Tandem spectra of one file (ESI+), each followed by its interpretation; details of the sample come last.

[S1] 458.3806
[458.3800, 999][C26H52NO5+ (precursor)] [144.1007, 39][C7H14NO2+] [119.9413, 20] [119.0842, 20][C9H11+] [97.1008, 99][C7H13+] [92.0451, 61]
[87.0437, 25][C4H7O2+] [85.1012, 43][C6H13+] [83.0855, 46][C6H11+] [82.9892, 83] [71.0858, 95][C5H11+] [69.0700, 132][C5H9+]
[60.0810, 98][C3H10N+] [58.9556, 17] [58.0654, 141][C3H8N+] [57.0703, 83][C4H9+] [55.0546, 35][C4H7+]
Annotation: Ion formula C26H52NO5+; adduct and structure open. Retention 17.0 min.

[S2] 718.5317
[577.5089, 98] [313.2703, 56][C19H37O3+] [308.2918, 133][C20H38NO+] [265.2501, 53][C18H33O+] [149.1313, 51][C11H17+] [135.1157, 144][C10H15+]
[123.1160, 259][C9H15+] [121.1002, 161][C9H13+] [113.0952, 41][C7H13O+] [111.1161, 165][C8H15+] [110.1038, 36] [109.1005, 453][C8H13+]
[107.0853, 47][C8H11+] [97.1008, 471][C7H13+] [96.0886, 107] [95.0852, 999][C7H11+] [93.0697, 55][C7H9+] [92.0381, 46]
[85.1011, 456][C6H13+] [84.0890, 34] [83.0854, 565][C6H11+] [81.0698, 571][C6H9+] [79.0541, 49][C6H7+] [71.0856, 620][C5H11+]
[69.0700, 591][C5H9+] [67.0544, 372][C5H7+] [57.0702, 640][C4H9+] [55.0546, 170][C4H7+]
Annotation: Lipid PE 34:1 (C39H76NO8P, [M+H]+); chains and positions are not fixed. Retention 21.4 min.

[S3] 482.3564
[452.7303, 23] [409.6957, 25] [373.0132, 24] [235.1529, 24] [184.0715, 170][C5H15NO4P+] [181.9492, 24]
[124.9993, 44][C2H6O4P+] [105.1097, 38] [104.1065, 999][C5H14NO+] [86.0962, 112][C5H12N+] [86.0820, 20] [82.8988, 23]
[60.0810, 33][C3H10N+]
Annotation: LPC O-16:0, C24H52NO6P, [M+H]+ (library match). The spectrum gives chain length, not branching or attachment site. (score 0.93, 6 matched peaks). Retention 21.6 min.

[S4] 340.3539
[340.3541, 999][C22H46NO+ (precursor)] [92.0441, 24] [74.0964, 127][C4H12N+] [71.0854, 6][C5H11+] [57.0702, 10][C4H9+]
Annotation: C22H46NO+; most likely C22H45NO as [M+H]+. No structure assigned. Likely class: Fatty Acyls. Retention 19.0 min.
Structure candidates for C22H45NO [M+H]+, most likely first: N,N-diethyloctadecanamide, CCCCCCCCCCCCCCCCCC(=O)N(CC)CC: 49%; something else: 51%

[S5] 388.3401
[148.0674, 56] [147.0638, 706][C6H11O4+] [143.0690, 27] [130.0569, 67] [129.0536, 999][C6H9O3+] [112.0467, 35]
[111.0434, 513][C6H7O2+] [102.0623, 29] [101.0592, 473][C5H9O2+] [83.0489, 45][C5H7O+] [71.0856, 296][C5H11+] [57.0702, 198][C4H9+]
[55.0545, 33]
Annotation: [M+NH4]+ of C22H42O4: Di(2-ethylhexyl) adipate, CCCCC(CC)COC(=O)CCCCC(=O)OCC(CC)CCCC, or an isomer much like it. Likely class: Fatty Acyls. Retention 21.5 min.
Structure candidates for C22H42O4 [M+NH4]+, most likely first: Di(2-ethylhexyl) adipate, CCCCC(CC)COC(=O)CCCCC(=O)OCC(CC)CCCC: 46%; something else: 54%

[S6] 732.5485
[608.5410, 54] [249.7468, 38] [229.1821, 41] [210.8507, 47] [184.0715, 999][C5H15NO4P+] [171.1662, 39]
[124.9986, 47][C2H6O4P+] [121.1004, 55][C9H13+] [114.9456, 41] [109.1002, 52][C8H13+] [97.1007, 91][C7H13+] [95.0851, 258][C7H11+]
[86.0961, 79][C5H12N+] [83.0850, 150][C6H11+] [81.0698, 156][C6H9+] [71.8977, 40] [71.0856, 95][C5H11+] [69.0699, 64][C5H9+]
[67.0545, 58][C5H7+] [57.0702, 213][C4H9+] [55.0545, 44][C4H7+]
Annotation: Level 3: PC 32:1 | C40H78NO8P | [M+H]+. Only the total of carbons and double bonds is known. Retention 16.4 min.

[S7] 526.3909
[228.2023, 202] [227.1986, 999][C14H27O2+] [133.0851, 21] [89.0594, 110][C4H9O2+]
Annotation: C26H56NO9+; most likely C26H52O9 as [M+NH4]+. No structure assigned. Retention 18.0 min.
Structure candidates for C26H52O9 [M+NH4]+, most likely first: CCCCCCCCCCCC(=O)OCCOCCOCCOCCOCCOCCOCCO: 53%; something else: 47%

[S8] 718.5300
[578.5195, 113] [577.5118, 328] [373.1508, 58] [310.2777, 93] [309.2753, 716][C20H37O2+] [308.2926, 66][C20H38NO+]
[306.3145, 55][C21H40N+] [284.2639, 213] [283.2599, 999][C18H35O2+] [265.2499, 99][C18H33O+] [239.2341, 56] [231.0123, 57]
[204.9445, 51] [123.1161, 130][C9H15+] [121.1002, 100][C9H13+] [111.1159, 74][C8H15+] [109.1005, 325][C8H13+]
Annotation: PE 34:1, C39H76NO8P, [M+H]+; phosphatidylethanolamine by its class-specific fragments. Only the total of carbons and double bonds is known. Retention 19.4 min.

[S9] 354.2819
[267.7190, 46] [231.1225, 80] [230.1376, 87] [104.0778, 47] [103.0749, 999][C5H11O2+] [101.0955, 46][C6H13O+]
[101.0592, 54][C5H9O2+] [95.0154, 51] [92.0374, 82] [91.0573, 55] [89.0594, 60][C4H9O2+] [87.0439, 547][C4H7O2+]
[73.0286, 60][C3H5O2+] [69.0699, 56][C5H9+] [59.0494, 600][C3H7O+]
Annotation: C17H40NO6+; most likely C17H36O6 as [M+NH4]+. No structure assigned. Likely class: Organooxygen compounds. Retention 16.2 min.
Structure candidates for C17H36O6 [M+NH4]+, most likely first: CCCCOCCOCCOCOCCOCCOCCCC: 42%; something else: 58%

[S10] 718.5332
[472.1344, 72] [384.7204, 64] [324.9099, 73] [308.2913, 99][C20H38NO+] [289.2942, 78] [265.2479, 69]
[184.0720, 134][C5H15NO4P+] [149.1311, 89][C11H17+] [137.1314, 78][C10H17+] [135.1152, 114][C10H15+] [123.1159, 146][C9H15+] [121.1002, 106][C9H13+]
[109.1006, 575][C8H13+] [107.0846, 74][C8H11+] [97.1009, 437][C7H13+] [95.0854, 999][C7H11+] [92.0367, 215] [85.1009, 489][C6H13+]
[83.0855, 474][C6H11+] [81.0698, 653][C6H9+] [79.0542, 59][C6H7+] [72.9598, 55] [71.0857, 759][C5H11+] [69.0699, 557][C5H9+]
[67.0545, 473][C5H7+] [58.0735, 55] [57.0702, 830][C4H9+] [55.0547, 82][C4H7+]
Annotation: Lipid PE 34:1 (C39H76NO8P, [M+H]+); chains and positions are not fixed. Retention 16.9 min.

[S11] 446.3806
[446.3799, 999][C25H52NO5+ (precursor)] [236.1469, 20][C10H22NO5+] [218.1369, 5][C10H20NO4+] [162.1107, 14][C7H16NO3+] [144.1007, 43][C7H14NO2+] [131.0694, 19][C6H11O3+]
[105.0542, 6][C4H9O3+] [103.0387, 6][C4H7O3+] [92.0376, 12] [87.0441, 32][C4H7O2+] [85.1011, 82][C6H13+] [85.0282, 21][C4H5O2+]
[82.9891, 90] [75.0440, 52][C3H7O2+] [72.0889, 5] [71.0857, 100][C5H11+] [60.0811, 77][C3H10N+] [59.0732, 22]
[58.0655, 100][C3H8N+] [57.0702, 114][C4H9+] [57.0338, 21][C3H5O+]
Annotation: Ion formula C25H52NO5+; adduct and structure open. Retention 17.3 min.

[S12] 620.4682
[430.1001, 22] [311.2835, 25] [310.2789, 245] [309.2755, 999][C20H37O2+] [308.2631, 63] [307.2602, 371][C20H35O2+]
[149.1309, 27] [135.1158, 82][C10H15+] [133.0845, 120] [123.1152, 46][C9H15+] [121.1000, 103][C9H13+] [109.1006, 103][C8H13+]
[107.0845, 27] [97.1007, 68][C7H13+] [97.0641, 22] [95.0852, 288][C7H11+] [93.0695, 78][C7H9+] [92.0373, 85]
[89.0594, 240] [87.0438, 28]
Annotation: C33H66NO9+; most likely C33H62O9 as [M+NH4]+. No structure assigned. Retention 20.3 min.
Structure candidates for C33H62O9 [M+NH4]+, most likely first: CCCCCCCCC=CCCCCCCCC(=O)OCCOCC(OCCO)C1CCC(OCCO)C1OCCO: 11%; something else: 89%

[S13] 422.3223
[333.1641, 32] [253.1262, 29] [150.0253, 137] [149.0220, 999][C8H5O3+] [101.0591, 36] [99.0128, 28]
[92.0451, 58] [71.0856, 252][C5H11+] [57.0702, 147][C4H9+] [54.9035, 24]
Annotation: C25H44NO4+; most likely C25H40O4 as [M+NH4]+. No structure assigned. Likely class: Benzene and substituted derivatives. Retention 21.5 min.

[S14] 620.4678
[606.2155, 48] [524.3024, 49] [451.9589, 60] [310.2790, 305] [309.2757, 999][C20H37O2+] [308.2644, 71]
[307.2612, 448][C20H35O2+] [302.8198, 56] [208.8025, 44] [187.0509, 44] [165.1796, 44] [135.1167, 52][C10H15+]
[133.0847, 77] [123.1170, 49][C9H15+] [109.1007, 99][C8H13+] [97.1006, 53][C7H13+] [95.0852, 344][C7H11+] [90.0870, 40]
[89.0595, 254]
Annotation: C33H66NO9+; most likely C33H62O9 as [M+NH4]+. No structure assigned. Retention 19.6 min.
Structure candidates for C33H62O9 [M+NH4]+, most likely first: CCCCCCCCC=CCCCCCCCC(=O)OCCOCC(OCCO)C1CCC(OCCO)C1OCCO: 11%; something else: 89%

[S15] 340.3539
[340.3541, 999][C22H46NO+ (precursor)] [280.1098, 8] [101.0591, 31] [95.0850, 10][C7H11+] [74.0965, 101][C4H12N+] [72.0501, 7]
[71.0855, 9][C5H11+] [57.0702, 17][C4H9+] [56.9494, 6]
Annotation: C22H46NO+; most likely C22H45NO as [M+H]+. No structure assigned. Likely class: Fatty Acyls. Retention 18.6 min.
Structure candidates for C22H45NO [M+H]+, most likely first: N,N-diethyloctadecanamide, CCCCCCCCCCCCCCCCCC(=O)N(CC)CC: 49%; something else: 51%

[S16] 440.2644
[339.1532, 43] [316.8853, 44] [295.2109, 42] [198.9891, 829][C4H7O7S+] [181.9812, 43] [180.9782, 355][C4H5O6S+]
[117.0174, 42][C4H5O4+] [115.0747, 44] [101.0231, 197][C4H5O3+] [99.0074, 348][C4H3O3+] [92.0431, 67] [87.0438, 77]
[72.0890, 59] [71.0855, 999][C5H11+] [59.0496, 68] [57.0702, 759][C4H9+]
Annotation: Putatively Docusate (C20H38O7S, [M+NH4]+): CCCCC(CC)COC(=O)CC(C(=O)OCC(CC)CCCC)S(=O)(=O)O. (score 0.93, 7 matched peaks). Retention 16.5 min.

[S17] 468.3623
[459.7815, 25] [383.2982, 32] [382.2972, 267] [381.2939, 999][C21H42NaO4+ (C4H9NO lost)] [379.8492, 28] [366.3031, 32]
[365.2989, 150][C21H42NaO3+] [92.0439, 95] [87.9593, 25]
Annotation: Ion formula C25H51NNaO5+; adduct and structure open. This ion alone may not settle the call. Retention 17.4 min.

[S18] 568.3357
[421.1289, 49] [273.9566, 43] [257.8391, 45] [242.7359, 43] [185.0750, 52] [184.0715, 999][C5H15NO4P+]
[124.9985, 86][C2H6O4P+] [104.1064, 787][C5H14NO+] [86.0962, 246][C5H12N+] [83.9476, 38] [60.0810, 54][C3H10N+]
Annotation: lysophosphatidylcholine; LPC 22:6; C30H50NO7P; [M+H]+. Retention 15.7 min.

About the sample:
Sample origin: Theonella swinhoei
Mass spectrometer: Q Exactive
Strain: yellow chemotype
Material: whole sponge
Title: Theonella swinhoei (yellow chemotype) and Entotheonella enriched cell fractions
